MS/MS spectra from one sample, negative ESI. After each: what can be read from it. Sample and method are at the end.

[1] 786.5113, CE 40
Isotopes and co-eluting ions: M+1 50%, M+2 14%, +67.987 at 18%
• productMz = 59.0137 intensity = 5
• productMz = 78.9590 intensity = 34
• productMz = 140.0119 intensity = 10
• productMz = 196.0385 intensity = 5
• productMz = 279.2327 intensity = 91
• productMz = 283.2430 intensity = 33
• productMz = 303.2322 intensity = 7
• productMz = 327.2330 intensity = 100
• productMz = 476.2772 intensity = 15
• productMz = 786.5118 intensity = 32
PE 18:2_22:6, C45H74NO8P, [M-H]-; phosphatidylethanolamine by its class-specific fragments. Observed at 651 s.
Fragment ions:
786.5118 = precursor
476.2772 = C23H43NO7P-
327.2330 = C22H31O2-
303.2322 = C20H31O2-
283.2430 = C21H31-
279.2327 = C18H31O2-
196.0385 = C5H11NO5P-
140.0119 = C2H7NO4P-
78.9590 = O3P-
59.0137 = C2H3O2-

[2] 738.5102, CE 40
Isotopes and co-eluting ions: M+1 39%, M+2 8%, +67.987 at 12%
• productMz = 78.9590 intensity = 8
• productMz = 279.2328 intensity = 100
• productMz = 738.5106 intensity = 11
phosphatidylethanolamine; PE 18:2_18:2; C41H74NO8P; [M-H]-. Observed at 678 s.
Fragment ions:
738.5106 = precursor
279.2328 = C18H31O2-
78.9590 = O3P-

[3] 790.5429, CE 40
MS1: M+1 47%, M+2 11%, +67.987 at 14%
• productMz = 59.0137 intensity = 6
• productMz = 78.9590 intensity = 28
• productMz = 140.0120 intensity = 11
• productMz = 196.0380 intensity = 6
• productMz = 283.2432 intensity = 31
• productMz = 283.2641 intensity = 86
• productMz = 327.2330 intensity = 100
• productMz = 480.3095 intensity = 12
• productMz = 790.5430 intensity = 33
phosphatidylethanolamine; PE 18:0_22:6; C45H78NO8P; [M-H]-. Observed at 696 s.
Fragment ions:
790.5430 = precursor
327.2330 = C22H31O2-
283.2641 = C18H35O2-
283.2432 = C21H31-
196.0380 = C5H11NO5P-
140.0120 = C2H7NO4P-
78.9590 = O3P-
59.0137 = C2H3O2-

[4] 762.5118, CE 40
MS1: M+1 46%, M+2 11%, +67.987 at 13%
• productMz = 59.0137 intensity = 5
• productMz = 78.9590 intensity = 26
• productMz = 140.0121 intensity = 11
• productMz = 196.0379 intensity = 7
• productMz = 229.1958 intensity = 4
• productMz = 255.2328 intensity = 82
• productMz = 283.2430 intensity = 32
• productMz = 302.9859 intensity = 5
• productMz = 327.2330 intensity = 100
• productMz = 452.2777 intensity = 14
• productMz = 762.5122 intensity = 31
Fragments are those of a phosphatidylethanolamine. Mass fits PE 16:0_22:6, C43H74NO8P, as [M-H]-. Observed at 718 s.
Fragment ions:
762.5122 = precursor
327.2330 = C22H31O2-
283.2430 = C21H31-
255.2328 = C16H31O2-
229.1958 = C17H25-
196.0379 = C5H11NO5P-
140.0121 = C2H7NO4P-
78.9590 = O3P-
59.0137 = C2H3O2-

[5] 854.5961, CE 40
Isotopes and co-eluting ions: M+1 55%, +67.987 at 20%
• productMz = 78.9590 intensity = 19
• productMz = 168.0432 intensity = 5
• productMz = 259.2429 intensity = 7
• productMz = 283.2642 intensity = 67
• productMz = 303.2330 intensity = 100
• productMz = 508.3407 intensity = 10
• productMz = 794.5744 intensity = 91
Level 3: PC 18:0_20:4 | C46H84NO8P | [M+HCOO]-. Observed at 726 s.
Fragment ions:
794.5744 = C45H81NO8P- (C2H4O2 lost)
508.3407 = C25H51NO7P-
303.2330 = C20H31O2-
283.2642 = C18H35O2-
259.2429 = C19H31-
168.0432 = C4H11NO4P-
78.9590 = O3P-

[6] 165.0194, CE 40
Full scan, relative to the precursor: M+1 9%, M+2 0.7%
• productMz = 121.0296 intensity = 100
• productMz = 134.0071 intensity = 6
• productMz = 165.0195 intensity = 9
Ion C8H5O4-, likely [M-H]- of C8H6O4; structure open. Estimated probability 0.99. Observed at 730 s.
Candidates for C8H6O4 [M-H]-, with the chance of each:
Terephthalic acid, O=C(O)c1ccc(C(=O)O)cc1 (0.34)
not listed (0.66)
Fragment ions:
165.0195 = precursor
121.0296 = C7H5O2- (CO2 lost)

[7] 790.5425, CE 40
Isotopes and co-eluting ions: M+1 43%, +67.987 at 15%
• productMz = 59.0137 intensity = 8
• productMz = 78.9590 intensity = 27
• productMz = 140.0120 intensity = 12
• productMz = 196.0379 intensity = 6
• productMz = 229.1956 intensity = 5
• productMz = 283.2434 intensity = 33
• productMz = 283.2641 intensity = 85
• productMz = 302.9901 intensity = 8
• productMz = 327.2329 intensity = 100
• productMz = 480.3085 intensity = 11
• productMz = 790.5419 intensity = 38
Level 3: PE 18:0_22:6 | C45H78NO8P | [M-H]-. Observed at 733 s.
Fragment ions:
790.5419 = precursor
480.3085 = C23H47NO7P-
283.2641 = C18H35O2-
283.2434 = C21H31-
229.1956 = C17H25-
196.0379 = C5H11NO5P-
140.0120 = C2H7NO4P-
78.9590 = O3P-
59.0137 = C2H3O2-

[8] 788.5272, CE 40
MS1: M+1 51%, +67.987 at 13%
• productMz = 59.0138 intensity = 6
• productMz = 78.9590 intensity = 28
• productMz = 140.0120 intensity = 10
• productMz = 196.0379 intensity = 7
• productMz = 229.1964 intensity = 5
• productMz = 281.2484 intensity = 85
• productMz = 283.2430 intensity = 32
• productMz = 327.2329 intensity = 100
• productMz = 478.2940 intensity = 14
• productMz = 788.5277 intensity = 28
phosphatidylethanolamine; PE 18:1_22:6; C45H76NO8P; [M-H]-. Observed at 739 s.
Fragment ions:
788.5277 = precursor
283.2430 = C21H31-
281.2484 = C18H33O2-
229.1964 = C17H25-
196.0379 = C5H11NO5P-
140.0120 = C2H7NO4P-
78.9590 = O3P-
59.0138 = C2H3O2-

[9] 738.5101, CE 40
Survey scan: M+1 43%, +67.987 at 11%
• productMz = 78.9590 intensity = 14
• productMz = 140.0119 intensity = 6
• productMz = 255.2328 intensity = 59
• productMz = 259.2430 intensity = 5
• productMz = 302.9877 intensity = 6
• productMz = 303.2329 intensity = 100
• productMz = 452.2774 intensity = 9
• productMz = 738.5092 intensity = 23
PE 16:0_20:4, C41H74NO8P, [M-H]-; phosphatidylethanolamine by its class-specific fragments. Observed at 740 s.
Fragment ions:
738.5092 = precursor
452.2774 = C21H43NO7P-
303.2329 = C20H31O2-
259.2430 = C19H31-
255.2328 = C16H31O2-
140.0119 = C2H7NO4P-
78.9590 = O3P-

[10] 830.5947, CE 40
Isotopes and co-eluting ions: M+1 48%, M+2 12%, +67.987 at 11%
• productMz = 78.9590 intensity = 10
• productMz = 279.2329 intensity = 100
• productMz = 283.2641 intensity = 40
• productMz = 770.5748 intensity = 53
Fragments are those of a phosphatidylcholine. Mass fits PC 18:0_18:2, C44H84NO8P, as [M+HCOO]-. Chain lengths come from the fragments; sn-positions and double-bond positions are open. Observed at 747 s.
Fragment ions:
770.5748 = C43H81NO8P- (C2H4O2 lost)
283.2641 = C18H35O2-
279.2329 = C18H31O2-
78.9590 = O3P-

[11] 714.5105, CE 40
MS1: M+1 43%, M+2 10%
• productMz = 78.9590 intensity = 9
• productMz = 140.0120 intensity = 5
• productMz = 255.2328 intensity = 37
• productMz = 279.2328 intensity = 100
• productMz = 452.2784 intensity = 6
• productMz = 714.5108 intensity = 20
Lipid: PE 16:0_18:2 (C39H74NO8P, [M-H]-). Observed at 755 s.
Fragment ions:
714.5108 = precursor
452.2784 = C21H43NO7P-
279.2328 = C18H31O2-
255.2328 = C16H31O2-
140.0120 = C2H7NO4P-
78.9590 = O3P-

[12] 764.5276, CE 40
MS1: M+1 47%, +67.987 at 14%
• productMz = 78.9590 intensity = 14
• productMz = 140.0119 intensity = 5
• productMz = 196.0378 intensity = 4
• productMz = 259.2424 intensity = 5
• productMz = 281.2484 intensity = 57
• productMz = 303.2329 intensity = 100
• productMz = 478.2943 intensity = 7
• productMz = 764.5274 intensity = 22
PE 18:1_20:4, C43H76NO8P, [M-H]-; phosphatidylethanolamine by its class-specific fragments. Observed at 762 s.
Fragment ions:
764.5274 = precursor
478.2943 = C23H45NO7P-
303.2329 = C20H31O2-
281.2484 = C18H33O2-
259.2424 = C19H31-
196.0378 = C5H11NO5P-
140.0119 = C2H7NO4P-
78.9590 = O3P-

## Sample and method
Organism: Mus musculus
Acquired on: Thermo Q Exactive HF hybrid Orbitrap
Preparation in this study: Tissue homogenized in methanol-acetonitrile-water, freeze-dried, redissolved in 50% methanol; UPLC BEH C18 with Q Exactive HF, positive and negative mode, DDA MS1 120,000 resolution, m/z 70-1050.
Material: brown adipose tissue
Method: negative mode, BEH C18
Genotype: wild type
Time: 2 days
Treatment: room temperature control 23 C
Data set: Paracrine stimulation of brown adipose tissue vascularization by adipocyte O-GlcNAc signaling
Accession: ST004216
